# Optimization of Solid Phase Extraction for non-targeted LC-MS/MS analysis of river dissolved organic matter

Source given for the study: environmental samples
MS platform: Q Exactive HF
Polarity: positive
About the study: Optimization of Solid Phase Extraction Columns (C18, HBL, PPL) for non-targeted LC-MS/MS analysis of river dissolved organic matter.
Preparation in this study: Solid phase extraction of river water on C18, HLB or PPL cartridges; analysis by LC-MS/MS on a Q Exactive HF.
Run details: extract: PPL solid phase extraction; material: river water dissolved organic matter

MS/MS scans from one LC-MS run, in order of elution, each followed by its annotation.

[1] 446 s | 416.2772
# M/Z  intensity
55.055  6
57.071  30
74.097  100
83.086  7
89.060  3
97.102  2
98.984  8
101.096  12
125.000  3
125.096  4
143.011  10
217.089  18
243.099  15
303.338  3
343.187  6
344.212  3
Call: Composition C18H43NO7P+; not identified further. Class: Organic phosphoric acids and derivatives.
Assigned peaks: 55.055: C4H7+; 57.071: C4H9+; 83.086: C6H11+; 98.984: H4O4P+; 101.096: C6H13O+; 143.011: C2H8O5P+; 243.099: C8H20O6P+

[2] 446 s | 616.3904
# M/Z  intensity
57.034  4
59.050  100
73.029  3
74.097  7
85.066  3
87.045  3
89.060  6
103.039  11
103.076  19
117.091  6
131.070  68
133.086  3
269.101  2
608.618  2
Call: Likely formula C28H54O13 ([M+NH4]+, ion C28H58NO13+). Class: Carboxylic acids and derivatives.
Assigned peaks: 57.034: C3H5O+; 59.050: C3H7O+; 89.060: C4H9O2+; 103.039: C4H7O3+; 103.076: C5H11O2+; 117.091: C6H13O2+; 131.070: C6H11O3+
Ranked candidates for C28H54O13 [M+NH4]+: 12% CC(C)(C)OC(=O)COCCOCCOCCOCCOCCOCCOCCOCCOCC(=O)OC(C)(C)C; 88% none of these

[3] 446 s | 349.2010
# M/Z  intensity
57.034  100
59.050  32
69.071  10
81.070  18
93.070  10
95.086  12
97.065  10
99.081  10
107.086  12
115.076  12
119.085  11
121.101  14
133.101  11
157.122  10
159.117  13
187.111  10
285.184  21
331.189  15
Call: Composition C20H29O5+; not identified further.
Assigned peaks: 57.034: C3H5O+; 59.050: C3H7O+; 69.071: C5H9+; 81.070: C6H9+; 93.070: C7H9+; 95.086: C7H11+; 97.065: C6H9O+; 99.081: C6H11O+; 107.086: C8H11+; 115.076: C6H11O2+; 119.085: C9H11+; 121.101: C9H13+; 133.101: C10H13+; 157.122: C9H17O2+; 159.117: C12H15+; 187.111: C13H15O+

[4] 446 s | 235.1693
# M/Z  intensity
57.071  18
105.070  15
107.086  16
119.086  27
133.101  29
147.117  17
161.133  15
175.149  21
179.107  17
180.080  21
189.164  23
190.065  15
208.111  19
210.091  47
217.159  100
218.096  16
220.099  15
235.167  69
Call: Composition C15H23O2+; not identified further.
Assigned peaks: 57.071: C4H9+; 105.070: C8H9+; 107.086: C8H11+; 119.086: C9H11+; 133.101: C10H13+; 147.117: C11H15+ loss of C4H8O2; 161.133: C12H17+ loss of C3H6O2; 175.149: C13H19+ loss of C2H4O2; 179.107: C11H15O2+ loss of C4H8; 189.164: C14H21+ loss of CH2O2; 217.159: C15H21O+ loss of H2O

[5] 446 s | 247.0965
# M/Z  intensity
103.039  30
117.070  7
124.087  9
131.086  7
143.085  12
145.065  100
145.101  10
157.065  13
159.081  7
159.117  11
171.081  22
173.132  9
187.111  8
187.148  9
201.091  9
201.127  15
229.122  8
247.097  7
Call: Likely formula C14H14O4 ([M+H]+, ion C14H15O4+). Class: Naphthalenes.
Assigned peaks: 103.039: C4H7O3+; 117.070: C9H9+; 131.086: C10H11+; 143.085: C11H11+; 145.065: C10H9O+; 145.101: C11H13+; 157.065: C11H9O+ loss of C3H6O3; 159.081: C11H11O+ loss of C3H4O3; 159.117: C12H15+ loss of C2O4; 171.081: C12H11O+ loss of C2H4O3; 201.091: C13H13O2+ loss of CH2O2; 247.097: C14H15O4+ precursor
Ranked candidates for C14H14O4 [M+H]+: 29% 2-(2-naphthalen-2-yloxyethoxy)acetic acid, O=C(O)COCCOc1ccc2ccccc2c1; 4% O=C(CO)OCCOc1ccc2ccccc2c1 (in silico); 67% none of these

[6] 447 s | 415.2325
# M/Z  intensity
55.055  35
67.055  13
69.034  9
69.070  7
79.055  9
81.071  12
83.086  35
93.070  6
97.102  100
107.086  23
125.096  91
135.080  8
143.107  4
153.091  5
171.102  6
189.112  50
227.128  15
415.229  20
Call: Composition C21H35O8+; not identified further.
Assigned peaks: 55.055: C4H7+; 67.055: C5H7+; 69.034: C4H5O+; 69.070: C5H9+; 79.055: C6H7+; 81.071: C6H9+; 83.086: C6H11+; 93.070: C7H9+; 97.102: C7H13+; 107.086: C8H11+; 125.096: C8H13O+; 135.080: C9H11O+; 143.107: C8H15O2+; 153.091: C9H13O2+; 171.102: C9H15O3+; 189.112: C9H17O4+; 227.128: C12H19O4+; 415.229: C21H35O8+ precursor

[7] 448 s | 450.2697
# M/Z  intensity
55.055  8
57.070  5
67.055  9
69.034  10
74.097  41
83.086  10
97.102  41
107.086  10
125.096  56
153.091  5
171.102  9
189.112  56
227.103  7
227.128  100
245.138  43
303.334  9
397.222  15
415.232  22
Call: Composition C21H40NO9+; not identified further. Class: Glycerolipids.
Assigned peaks: 55.055: C4H7+; 57.070: C4H9+; 67.055: C5H7+; 69.034: C4H5O+; 83.086: C6H11+; 97.102: C7H13+; 107.086: C8H11+; 125.096: C8H13O+; 153.091: C9H13O2+; 171.102: C9H15O3+; 189.112: C9H17O4+; 227.128: C12H19O4+; 245.138: C12H21O5+; 397.222: C21H33O7+ loss of 2 H2O + NH3

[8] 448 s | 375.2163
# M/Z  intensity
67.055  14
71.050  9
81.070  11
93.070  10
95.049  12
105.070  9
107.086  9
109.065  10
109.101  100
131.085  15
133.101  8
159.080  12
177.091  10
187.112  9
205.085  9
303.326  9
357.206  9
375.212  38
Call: Precursor ion composition C22H31O5+; no structure assigned.
Assigned peaks: 67.055: C5H7+; 71.050: C4H7O+; 81.070: C6H9+; 93.070: C7H9+; 95.049: C6H7O+; 105.070: C8H9+; 107.086: C8H11+; 109.065: C7H9O+; 109.101: C8H13+; 131.085: C10H11+; 133.101: C10H13+; 159.080: C11H11O+; 177.091: C11H13O2+; 187.112: C13H15O+; 205.085: C12H13O3+; 357.206: C22H29O4+ loss of H2O

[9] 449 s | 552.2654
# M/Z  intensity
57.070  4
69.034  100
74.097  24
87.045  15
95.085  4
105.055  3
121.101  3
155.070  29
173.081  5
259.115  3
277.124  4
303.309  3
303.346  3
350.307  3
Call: Composition C24H42NO13+; not identified further. Class: Carboxylic acids and derivatives.
Assigned peaks: 57.070: C4H9+; 69.034: C4H5O+; 87.045: C4H7O2+; 155.070: C8H11O3+; 173.081: C8H13O4+

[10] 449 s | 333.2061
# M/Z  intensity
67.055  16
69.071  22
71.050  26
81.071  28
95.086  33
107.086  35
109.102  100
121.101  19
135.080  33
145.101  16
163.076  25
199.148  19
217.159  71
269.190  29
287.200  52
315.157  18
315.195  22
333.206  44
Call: Composition C20H29O4+; not identified further.
Assigned peaks: 67.055: C5H7+; 69.071: C5H9+; 71.050: C4H7O+; 81.071: C6H9+; 95.086: C7H11+; 107.086: C8H11+; 109.102: C8H13+; 121.101: C9H13+; 135.080: C9H11O+; 145.101: C11H13+; 163.076: C10H11O2+; 199.148: C15H19+; 217.159: C15H21O+; 269.190: C19H25O+ loss of CH2O2 + H2O; 287.200: C19H27O2+ loss of CH2O2; 315.195: C20H27O3+ loss of H2O; 333.206: C20H29O4+ precursor

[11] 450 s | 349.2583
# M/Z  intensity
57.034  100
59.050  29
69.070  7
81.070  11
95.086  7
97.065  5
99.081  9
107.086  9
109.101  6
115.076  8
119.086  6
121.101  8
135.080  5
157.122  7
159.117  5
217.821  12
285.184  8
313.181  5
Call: Composition C18H37O6+; not identified further.
Assigned peaks: 57.034: C3H5O+; 59.050: C3H7O+; 69.070: C5H9+; 81.070: C6H9+; 95.086: C7H11+; 97.065: C6H9O+; 99.081: C6H11O+; 107.086: C8H11+; 109.101: C8H13+; 115.076: C6H11O2+; 119.086: C9H11+; 121.101: C9H13+; 135.080: C9H11O+; 157.122: C9H17O2+; 159.117: C12H15+

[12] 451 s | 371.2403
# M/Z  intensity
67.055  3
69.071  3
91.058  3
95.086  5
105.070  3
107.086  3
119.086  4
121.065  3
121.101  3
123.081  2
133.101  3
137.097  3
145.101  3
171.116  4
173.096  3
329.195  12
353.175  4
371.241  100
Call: Likely formula C18H36O6 ([M+Na]+, ion C18H36NaO6+). Another ion of the same compound would help confirm this.
Assigned peaks: 67.055: C5H7+; 69.071: C5H9+; 95.086: C7H11+; 105.070: C8H9+; 107.086: C8H11+; 119.086: C9H11+; 121.065: C8H9O+; 121.101: C9H13+; 123.081: C8H11O+; 133.101: C10H13+; 137.097: C9H13O+; 145.101: C11H13+; 173.096: C12H13O+; 329.195: C15H30NaO6+ loss of C3H6; 371.241: C18H36NaO6+ precursor

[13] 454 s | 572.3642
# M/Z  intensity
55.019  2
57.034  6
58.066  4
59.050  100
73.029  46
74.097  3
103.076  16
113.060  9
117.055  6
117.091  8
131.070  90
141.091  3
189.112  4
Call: Likely formula C26H50O12 ([M+NH4]+, ion C26H54NO12+).
Assigned peaks: 57.034: C3H5O+; 59.050: C3H7O+; 73.029: C3H5O2+; 103.076: C5H11O2+; 113.060: C6H9O2+; 117.055: C5H9O3+; 117.091: C6H13O2+; 131.070: C6H11O3+; 189.112: C9H17O4+

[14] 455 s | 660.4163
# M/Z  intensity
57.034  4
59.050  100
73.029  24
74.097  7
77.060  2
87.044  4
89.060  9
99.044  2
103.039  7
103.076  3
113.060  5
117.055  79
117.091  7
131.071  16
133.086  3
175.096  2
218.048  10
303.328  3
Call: Likely formula C30H58O14 ([M+NH4]+, ion C30H62NO14+). Class: Carboxylic acids and derivatives.
Assigned peaks: 59.050: C3H7O+; 73.029: C3H5O2+; 89.060: C4H9O2+; 103.039: C4H7O3+; 113.060: C6H9O2+; 117.055: C5H9O3+; 117.091: C6H13O2+; 131.071: C6H11O3+
Ranked candidates for C30H58O14 [M+NH4]+: 28% CCOC(=O)CCOCCOCCOCCOCCOCCOCCOCCOCCOCCOCCC(=O)OC(C)(C)C; 6% CCOC(=O)CCOCCOCCOCCOCCOCCOCCOCCOCCOCCOCCOC1CCCCO1; 5% CC(C)(C)OC(=O)COCCOCCOCCOCCOCCOCCOCCOCCOCCOCC(=O)OC(C)(C)C; 61% none of these

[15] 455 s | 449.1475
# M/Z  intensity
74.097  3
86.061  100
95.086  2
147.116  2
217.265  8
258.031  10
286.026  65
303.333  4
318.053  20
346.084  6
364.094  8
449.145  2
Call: Likely formula C22H25ClN2O6 ([M+H]+, ion C22H26ClN2O6+).
Assigned peaks: 86.061: C4H8NO+; 258.031: C14H9ClNO2+; 286.026: C15H9ClNO3+; 318.053: C16H13ClNO4+; 346.084: C18H17ClNO4+; 449.145: C22H26ClN2O6+ precursor
Ranked candidates for C22H25ClN2O6 [M+H]+: 20% CCOC(=O)c1c(COCCNC(C)=O)nc(C)c(C(=O)OC)c1-c1ccccc1Cl (in silico); 80% none of these

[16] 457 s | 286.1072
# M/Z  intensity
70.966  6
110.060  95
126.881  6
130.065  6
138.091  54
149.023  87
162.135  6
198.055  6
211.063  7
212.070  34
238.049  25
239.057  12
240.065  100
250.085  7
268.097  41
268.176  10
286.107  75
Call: Likely formula C16H15NO4 ([M+H]+, ion C16H16NO4+). Class: Benzene and substituted derivatives.
Assigned peaks: 110.060: C6H8NO+; 130.065: C9H8N+; 138.091: C8H12NO+; 149.023: C8H5O3+; 198.055: C12H8NO2+ loss of C4H8O2; 212.070: C13H10NO2+ loss of C3H6O2; 239.057: C14H9NO3+•; 240.065: C14H10NO3+ loss of C2H6O; 268.097: C16H14NO3+ loss of H2O; 286.107: C16H16NO4+ precursor

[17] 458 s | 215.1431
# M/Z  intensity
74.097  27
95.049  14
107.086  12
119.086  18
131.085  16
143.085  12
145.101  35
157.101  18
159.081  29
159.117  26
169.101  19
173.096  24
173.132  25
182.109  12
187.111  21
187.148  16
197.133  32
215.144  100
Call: Composition C15H19O+; not identified further.
Assigned peaks: 95.049: C6H7O+; 107.086: C8H11+; 119.086: C9H11+ loss of C6H8O; 131.085: C10H11+ loss of C5H8O; 143.085: C11H11+ loss of C4H8O; 145.101: C11H13+ loss of C4H6O; 157.101: C12H13+ loss of C3H6O; 159.081: C11H11O+ loss of C4H8; 159.117: C12H15+ loss of C3H4O; 169.101: C13H13+ loss of C2H6O; 173.096: C12H13O+ loss of C3H6; 173.132: C13H17+ loss of C2H2O; 182.109: C14H14+•; 187.111: C13H15O+ loss of C2H4; 187.148: C14H19+ loss of CO; 197.133: C15H17+ loss of H2O; 215.144: C15H19O+ precursor

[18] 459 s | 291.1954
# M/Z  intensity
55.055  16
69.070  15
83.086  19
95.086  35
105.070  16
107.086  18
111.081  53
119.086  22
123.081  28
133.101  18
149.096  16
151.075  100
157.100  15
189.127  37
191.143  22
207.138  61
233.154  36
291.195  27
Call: Composition C18H27O3+; not identified further.
Assigned peaks: 55.055: C4H7+; 69.070: C5H9+; 83.086: C6H11+; 95.086: C7H11+; 105.070: C8H9+; 107.086: C8H11+; 111.081: C7H11O+; 119.086: C9H11+; 123.081: C8H11O+; 133.101: C10H13+; 149.096: C10H13O+; 151.075: C9H11O2+; 189.127: C13H17O+; 191.143: C13H19O+; 207.138: C13H19O2+ loss of C5H8O; 233.154: C15H21O2+ loss of C3H6O; 291.195: C18H27O3+ precursor

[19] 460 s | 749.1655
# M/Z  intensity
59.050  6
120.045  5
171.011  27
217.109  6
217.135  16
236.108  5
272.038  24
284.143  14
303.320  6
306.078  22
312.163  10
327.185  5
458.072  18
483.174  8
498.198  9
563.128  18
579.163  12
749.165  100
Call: Level 3: C37H37N2O9S3 | [M]+ | Acid Blue 9 or isomer | S(=O)(=O)(O)c1cccc(CN(CC)c2ccc(C(=C3C=CC(=[N+](CC)Cc4cccc(S(=O)(=O)O)c4)C=C3)c3ccccc3S(=O)(=O)O)cc2)c1. Class: Benzenoids > Benzene and substituted derivatives.
Assigned peaks: 120.045: C7H6NO+; 171.011: C7H7O3S+; 236.108: C16H14NO+; 272.038: C14H10NO3S+; 284.143: C21H18N+; 306.078: C12H18O7S+•; 483.174: C29H27N2O3S+; 498.198: C30H30N2O3S+•; 579.163: C30H31N2O6S2+; 749.165: C37H37N2O9S3+ precursor

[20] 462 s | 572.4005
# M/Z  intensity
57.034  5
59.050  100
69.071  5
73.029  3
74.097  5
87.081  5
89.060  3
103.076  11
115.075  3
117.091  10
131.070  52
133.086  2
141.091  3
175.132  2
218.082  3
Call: Likely formula C27H54O11 ([M+NH4]+, ion C27H58NO11+).
Assigned peaks: 57.034: C3H5O+; 59.050: C3H7O+; 69.071: C5H9+; 87.081: C5H11O+; 103.076: C5H11O2+; 117.091: C6H13O2+; 131.070: C6H11O3+
Ranked candidates for C27H54O11 [M+NH4]+: 10% CC(O)COC(C)COC(C)COC(C)COC(C)COC(C)COC(C)COC(C)COC(C)C(=O)O (in silico); 8% CC(O)COC(C)COC(C)COC(C)C(=O)OC(C)COC(C)COC(C)COC(C)COC(C)CO; 7% CC(O)COC(C)COC(C)COC(C)COC(C)COC(C)COC(C)COC(C)COCCC(=O)O; 75% none of these

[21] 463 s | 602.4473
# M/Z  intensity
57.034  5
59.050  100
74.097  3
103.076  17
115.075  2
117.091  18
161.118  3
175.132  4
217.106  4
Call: Likely formula C29H60O11 ([M+NH4]+, ion C29H64NO11+). Class: Organooxygen compounds.
Assigned peaks: 57.034: C3H5O+; 59.050: C3H7O+; 103.076: C5H11O2+; 117.091: C6H13O2+
Ranked candidates for C29H60O11 [M+NH4]+: 13% CC(O)COC(C)COC(C)COC(C)COC(C)COC(C)COC(C)COC(C)COC(C)COCCO (in silico); 9% CC(CO)OCC(C)OCC(C)OCC(C)OCC(C)OCC(C)OCC(C)OCC(C)OCC(C)OCCO (in silico); 4% CCOCC(O)COC(C)COC(C)COC(C)COC(C)COC(C)COC(C)COC(C)COC(C)CO; 74% none of these

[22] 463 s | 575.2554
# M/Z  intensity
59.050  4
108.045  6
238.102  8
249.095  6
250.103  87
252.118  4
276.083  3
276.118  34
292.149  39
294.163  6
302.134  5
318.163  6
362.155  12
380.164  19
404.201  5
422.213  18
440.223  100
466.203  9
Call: Tentative: para-Hydroxyatorvastatin (C33H35FN2O6, [M+H]+), CC(C)c1c(C(=O)Nc2ccc(O)cc2)c(-c2ccccc2)c(-c2ccc(F)cc2)n1CCC(O)CC(O)CC(=O)O, or a close isomer. The isomer ortho-Hydroxyatorvastatin (CC(C)c1c(C(=O)Nc2ccccc2O)c(-c2ccccc2)c(-c2ccc(F)cc2)n1CCC(O)CC(O)CC(=O)O) fits about as well.
Assigned peaks: 238.102: C16H13FN+; 250.103: C17H13FN+; 276.118: C19H15FN+; 292.149: C20H19FN+; 302.134: C21H17FN+; 404.201: C29H26NO+

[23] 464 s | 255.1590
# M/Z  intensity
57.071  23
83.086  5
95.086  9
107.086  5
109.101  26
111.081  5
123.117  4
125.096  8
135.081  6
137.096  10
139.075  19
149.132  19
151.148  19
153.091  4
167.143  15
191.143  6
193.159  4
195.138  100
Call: Likely formula C14H22O4 ([M+H]+, ion C14H23O4+).
Assigned peaks: 57.071: C4H9+; 83.086: C6H11+; 95.086: C7H11+; 107.086: C8H11+; 109.101: C8H13+; 111.081: C7H11O+; 123.117: C9H15+; 125.096: C8H13O+; 135.081: C9H11O+; 137.096: C9H13O+; 139.075: C8H11O2+; 149.132: C11H17+; 151.148: C11H19+; 153.091: C9H13O2+; 167.143: C11H19O+ loss of C3H4O3; 191.143: C13H19O+ loss of CH2O2 + H2O; 193.159: C13H21O+ loss of CH2O3; 195.138: C12H19O2+ loss of C2H4O2

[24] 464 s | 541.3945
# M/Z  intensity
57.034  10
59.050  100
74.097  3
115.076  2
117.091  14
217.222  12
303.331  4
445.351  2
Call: C27H56O10, seen as [M+H]+. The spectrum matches PPG (9), CC(COC(C)CO)OCC(C)OCC(C)OCC(C)OCC(C)OCC(C)OCC(C)OCC(C)O (MSI level 2). Class: Organooxygen compounds.
Assigned peaks: 57.034: C3H5O+; 59.050: C3H7O+; 115.076: C6H11O2+; 117.091: C6H13O2+

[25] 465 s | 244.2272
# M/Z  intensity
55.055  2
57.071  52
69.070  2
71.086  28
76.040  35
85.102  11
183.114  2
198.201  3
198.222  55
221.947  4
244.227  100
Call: [M+H]+ of C14H29NO2; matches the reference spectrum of CCCCCCCCCCCCNCC(=O)O. The spectrum does not place double bonds or branches.
Assigned peaks: 57.071: C4H9+; 71.086: C5H11+; 76.040: C2H6NO2+; 85.102: C6H13+; 198.222: C13H28N+ loss of CH2O2; 244.227: C14H30NO2+ precursor

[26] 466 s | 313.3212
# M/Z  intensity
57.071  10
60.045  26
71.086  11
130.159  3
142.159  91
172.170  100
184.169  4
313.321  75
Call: Likely formula C19H40N2O ([M+H]+, ion C19H41N2O+). Class: Carboxylic acids and derivatives.
Assigned peaks: 57.071: C4H9+; 60.045: C2H6NO+; 71.086: C5H11+; 142.159: C9H20N+; 172.170: C10H22NO+; 313.321: C19H41N2O+ precursor
Ranked candidates for C19H40N2O [M+H]+: 10% CCCCCCCCNCCC(=O)NCCCCCCCC (in silico); 90% none of these

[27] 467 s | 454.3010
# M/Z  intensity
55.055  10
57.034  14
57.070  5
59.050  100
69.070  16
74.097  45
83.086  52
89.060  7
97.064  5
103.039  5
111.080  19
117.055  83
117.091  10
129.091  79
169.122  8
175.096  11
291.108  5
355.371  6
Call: Composition C21H44NO9+; not identified further.
Assigned peaks: 55.055: C4H7+; 57.034: C3H5O+; 57.070: C4H9+; 59.050: C3H7O+; 69.070: C5H9+; 83.086: C6H11+; 89.060: C4H9O2+; 97.064: C6H9O+; 103.039: C4H7O3+; 111.080: C7H11O+; 117.055: C5H9O3+; 117.091: C6H13O2+; 129.091: C7H13O2+; 169.122: C10H17O2+; 175.096: C8H15O4+

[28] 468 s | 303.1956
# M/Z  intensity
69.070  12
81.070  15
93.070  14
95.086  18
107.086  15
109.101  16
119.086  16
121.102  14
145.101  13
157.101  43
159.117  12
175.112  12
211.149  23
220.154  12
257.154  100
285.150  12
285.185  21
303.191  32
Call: Composition C19H27O3+; not identified further.
Assigned peaks: 69.070: C5H9+; 81.070: C6H9+; 93.070: C7H9+; 95.086: C7H11+; 107.086: C8H11+; 109.101: C8H13+; 119.086: C9H11+; 121.102: C9H13+; 145.101: C11H13+; 157.101: C12H13+; 159.117: C12H15+; 175.112: C12H15O+; 211.149: C16H19+ loss of C3H8O3; 257.154: C17H21O2+ loss of C2H6O; 285.185: C19H25O2+ loss of H2O

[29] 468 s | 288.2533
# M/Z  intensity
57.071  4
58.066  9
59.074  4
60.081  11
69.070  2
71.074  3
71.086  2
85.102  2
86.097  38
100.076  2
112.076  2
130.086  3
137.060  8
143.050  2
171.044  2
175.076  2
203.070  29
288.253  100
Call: Composition C16H34NO3+; not identified further.
Assigned peaks: 57.071: C4H9+; 58.066: C3H8N+; 60.081: C3H10N+; 69.070: C5H9+; 71.086: C5H11+; 85.102: C6H13+; 86.097: C5H12N+; 100.076: C5H10NO+; 112.076: C6H10NO+; 130.086: C6H12NO2+; 288.253: C16H34NO3+ precursor
